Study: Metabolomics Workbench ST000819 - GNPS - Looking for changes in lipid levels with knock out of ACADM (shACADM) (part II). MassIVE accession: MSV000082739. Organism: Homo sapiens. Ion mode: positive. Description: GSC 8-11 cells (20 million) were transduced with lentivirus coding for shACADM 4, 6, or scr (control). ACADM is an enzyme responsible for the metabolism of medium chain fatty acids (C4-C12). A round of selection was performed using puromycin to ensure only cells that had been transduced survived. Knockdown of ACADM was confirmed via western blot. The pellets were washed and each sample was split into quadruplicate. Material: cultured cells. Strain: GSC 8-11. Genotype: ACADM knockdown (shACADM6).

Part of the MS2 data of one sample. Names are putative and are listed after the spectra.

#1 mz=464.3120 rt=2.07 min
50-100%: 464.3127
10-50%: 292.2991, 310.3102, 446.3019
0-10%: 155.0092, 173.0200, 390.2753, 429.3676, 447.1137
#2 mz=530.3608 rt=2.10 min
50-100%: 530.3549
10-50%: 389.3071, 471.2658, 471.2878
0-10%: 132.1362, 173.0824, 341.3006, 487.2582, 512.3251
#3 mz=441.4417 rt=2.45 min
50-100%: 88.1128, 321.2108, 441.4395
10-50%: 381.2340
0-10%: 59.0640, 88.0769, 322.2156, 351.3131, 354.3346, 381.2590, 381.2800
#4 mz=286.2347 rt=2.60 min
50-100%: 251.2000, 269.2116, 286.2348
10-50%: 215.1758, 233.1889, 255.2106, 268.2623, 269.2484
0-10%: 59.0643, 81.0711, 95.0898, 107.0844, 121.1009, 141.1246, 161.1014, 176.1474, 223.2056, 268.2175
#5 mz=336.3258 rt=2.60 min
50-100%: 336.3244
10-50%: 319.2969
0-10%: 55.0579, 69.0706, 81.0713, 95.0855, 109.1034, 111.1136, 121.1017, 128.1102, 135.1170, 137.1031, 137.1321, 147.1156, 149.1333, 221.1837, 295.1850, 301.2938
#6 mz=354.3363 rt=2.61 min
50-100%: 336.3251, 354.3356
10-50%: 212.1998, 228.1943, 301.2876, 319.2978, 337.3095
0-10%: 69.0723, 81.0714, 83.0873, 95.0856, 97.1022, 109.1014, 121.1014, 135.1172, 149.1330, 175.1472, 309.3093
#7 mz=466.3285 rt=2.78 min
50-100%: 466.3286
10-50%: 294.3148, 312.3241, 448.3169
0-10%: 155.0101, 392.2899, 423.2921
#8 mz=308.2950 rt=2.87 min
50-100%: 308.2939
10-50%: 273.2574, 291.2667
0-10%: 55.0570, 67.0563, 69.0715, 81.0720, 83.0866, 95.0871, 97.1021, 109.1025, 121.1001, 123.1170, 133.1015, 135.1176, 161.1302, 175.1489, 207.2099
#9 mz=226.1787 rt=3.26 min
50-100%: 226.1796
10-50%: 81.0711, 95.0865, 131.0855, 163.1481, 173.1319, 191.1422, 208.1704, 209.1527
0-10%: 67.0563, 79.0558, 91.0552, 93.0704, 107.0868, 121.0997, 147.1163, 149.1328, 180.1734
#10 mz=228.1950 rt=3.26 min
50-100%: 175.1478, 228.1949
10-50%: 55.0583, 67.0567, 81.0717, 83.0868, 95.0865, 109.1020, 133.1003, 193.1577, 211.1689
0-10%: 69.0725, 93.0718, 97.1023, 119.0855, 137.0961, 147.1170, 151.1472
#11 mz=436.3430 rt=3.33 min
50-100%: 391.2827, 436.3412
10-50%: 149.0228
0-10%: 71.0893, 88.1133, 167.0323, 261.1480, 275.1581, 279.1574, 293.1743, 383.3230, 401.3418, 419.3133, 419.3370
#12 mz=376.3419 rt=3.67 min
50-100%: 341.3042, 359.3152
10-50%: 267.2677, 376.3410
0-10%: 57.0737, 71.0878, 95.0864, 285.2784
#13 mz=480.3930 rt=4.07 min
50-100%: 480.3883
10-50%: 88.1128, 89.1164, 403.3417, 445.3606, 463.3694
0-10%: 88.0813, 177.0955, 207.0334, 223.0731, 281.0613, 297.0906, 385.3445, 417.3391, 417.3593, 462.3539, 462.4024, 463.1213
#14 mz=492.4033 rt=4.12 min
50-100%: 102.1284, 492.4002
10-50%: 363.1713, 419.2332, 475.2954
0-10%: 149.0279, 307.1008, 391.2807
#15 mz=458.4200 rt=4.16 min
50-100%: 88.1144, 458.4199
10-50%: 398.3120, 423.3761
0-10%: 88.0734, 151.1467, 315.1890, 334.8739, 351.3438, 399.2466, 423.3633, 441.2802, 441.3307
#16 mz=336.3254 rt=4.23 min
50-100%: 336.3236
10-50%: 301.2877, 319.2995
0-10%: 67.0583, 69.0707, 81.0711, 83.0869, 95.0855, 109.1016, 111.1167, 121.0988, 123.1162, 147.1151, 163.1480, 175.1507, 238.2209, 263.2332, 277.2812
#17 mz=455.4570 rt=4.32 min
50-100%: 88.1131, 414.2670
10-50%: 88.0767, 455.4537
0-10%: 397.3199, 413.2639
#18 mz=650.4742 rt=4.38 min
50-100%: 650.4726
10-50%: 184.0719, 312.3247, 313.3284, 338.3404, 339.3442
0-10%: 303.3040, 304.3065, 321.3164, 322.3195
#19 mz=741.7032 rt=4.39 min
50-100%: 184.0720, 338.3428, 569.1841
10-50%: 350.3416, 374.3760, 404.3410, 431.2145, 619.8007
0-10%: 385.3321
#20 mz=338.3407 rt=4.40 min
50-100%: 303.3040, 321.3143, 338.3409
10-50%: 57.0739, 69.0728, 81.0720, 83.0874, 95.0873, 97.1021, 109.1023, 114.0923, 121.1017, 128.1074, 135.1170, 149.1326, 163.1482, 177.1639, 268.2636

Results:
1 (464.3120): Lipid LPE O-18:2 (C23H46NO6P, [M+H]+); chains and positions are not fixed.
Peak assignments: 292.2991 C20H38N+ | 310.3102 C20H40NO+ | 390.2753 C20H41NO4P+ loss of C3H6O2 | 446.3019 C23H45NO5P+ loss of H2O | 464.3127 C23H47NO6P+ (precursor)
2 (530.3608): No annotation.
3 (441.4417): No annotation.
4 (286.2347): Unassigned.
5 (336.3258): The ion is C22H42NO+.
Peak assignments: 69.0706 C5H9+ | 95.0855 C7H11+ | 121.1017 C9H13+ | 135.1170 C10H15+ | 137.1321 C10H17+ | 147.1156 C11H15+ | 319.2969 C22H39O+ loss of NH3 | 336.3244 C22H42NO+ (precursor)
6 (354.3363): The ion is C22H44NO2+.
Peak assignments: 95.0856 C7H11+ | 109.1014 C8H13+ | 121.1014 C9H13+ | 135.1172 C10H15+ | 149.1330 C11H17+ | 175.1472 C13H19+ | 212.1998 C13H26NO+ | 228.1943 C13H26NO2+ | 301.2876 C22H37+ loss of 2 H2O + NH3 | 319.2978 C22H39O+ loss of H2O + NH3 | 336.3251 C22H42NO+ loss of H2O | 337.3095 C22H41O2+ loss of NH3 | 354.3356 C22H44NO2+ (precursor)
7 (466.3285): Likely formula C23H48NO6P ([M+H]+, ion C23H49NO6P+). Class: Glycerophospholipids.
Peak assignments: 155.0101 C3H8O5P+ | 294.3148 C20H40N+ | 312.3241 C20H42NO+ | 392.2899 C20H43NO4P+ loss of C3H6O2 | 448.3169 C23H47NO5P+ loss of H2O | 466.3286 C23H49NO6P+ (precursor)
8 (308.2950): The ion is C20H38NO+. Estimated probability 0.99.
Peak assignments: 121.1001 C9H13+ | 123.1170 C9H15+ | 133.1015 C10H13+ | 135.1176 C10H15+ | 207.2099 C15H27+ | 273.2574 C20H33+ loss of H2O + NH3 | 291.2667 C20H35O+ loss of NH3 | 308.2939 C20H38NO+ (precursor)
9 (226.1787): The ion is C13H24NO2+. Estimated probability 1.00.
Peak assignments: 93.0704 C7H9+ | 131.0855 C10H11+ loss of C3H13NO2 | 147.1163 C11H15+ loss of C2H9NO2 | 149.1328 C11H17+ loss of C2H7NO2 | 163.1481 C12H19+ loss of CH5NO2 | 173.1319 C13H17+ loss of 2 H2O + NH3 | 180.1734 C12H22N+ loss of CH2O2 | 191.1422 C13H19O+ loss of H2O + NH3 | 208.1704 C13H22NO+ loss of H2O | 209.1527 C13H21O2+ loss of NH3 | 226.1796 C13H24NO2+ (precursor)
10 (228.1950): The ion is C13H26NO2+. Class: Fatty Acyls. Estimated probability 1.00.
Peak assignments: 109.1020 C8H13+ | 119.0855 C9H11+ | 133.1003 C10H13+ loss of C3H13NO2 | 147.1170 C11H15+ loss of C2H11NO2 | 151.1472 C11H19+ loss of C2H7NO2 | 175.1478 C13H19+ loss of 2 H2O + NH3 | 193.1577 C13H21O+ loss of H2O + NH3 | 211.1689 C13H23O2+ loss of NH3 | 228.1949 C13H26NO2+ (precursor)
11 (436.3430): Likely formula C26H42O4 ([M+NH4]+, ion C26H46NO4+). Class: Benzene and substituted derivatives. Estimated probability 0.93.
Peak assignments: 149.0228 C8H5O3+ | 279.1574 C16H23O4+ | 391.2827 C24H39O4+ loss of C2H7N | 419.3133 C26H43O4+ loss of NH3 | 436.3412 C26H46NO4+ (precursor)
12 (376.3419): Likely formula C21H42O4 ([M+NH4]+, ion C21H46NO4+). Class: Glycerolipids. Estimated probability 1.00.
Peak assignments: 267.2677 C18H35O+ | 285.2784 C18H37O2+ loss of C3H9NO2 | 341.3042 C21H41O3+ loss of H2O + NH3 | 359.3152 C21H43O4+ loss of NH3 | 376.3410 C21H46NO4+ (precursor)
13 (480.3930): Unknown.
14 (492.4033): Not annotated.
15 (458.4200): Unassigned.
16 (336.3254): The ion is C22H42NO+.
Peak assignments: 69.0707 C5H9+ | 95.0855 C7H11+ | 109.1016 C8H13+ | 111.1167 C8H15+ | 123.1162 C9H15+ | 163.1480 C12H19+ | 301.2877 C22H37+ loss of H2O + NH3 | 319.2995 C22H39O+ loss of NH3 | 336.3236 C22H42NO+ (precursor)
17 (455.4570): Unknown.
18 (650.4742): Level 3: PC 26:0 | C34H68NO8P | [M+H]+.
Peak assignments: 184.0719 C5H15NO4P+ | 303.3040 C22H39+ | 312.3247 C20H42NO+ | 321.3164 C22H41O+ | 338.3404 C22H44NO+ | 650.4726 C34H69NO8P+ (precursor)
19 (741.7032): Unknown.
20 (338.3407): The ion is C22H44NO+. May be an in-source fragment. Estimated probability 1.00.
Peak assignments: 121.1017 C9H13+ | 128.1074 C7H14NO+ | 135.1170 C10H15+ | 149.1326 C11H17+ | 163.1482 C12H19+ | 177.1639 C13H21+ | 268.2636 C17H34NO+ loss of C5H10 | 303.3040 C22H39+ loss of H2O + NH3 | 321.3143 C22H41O+ loss of NH3 | 338.3409 C22H44NO+ (precursor)
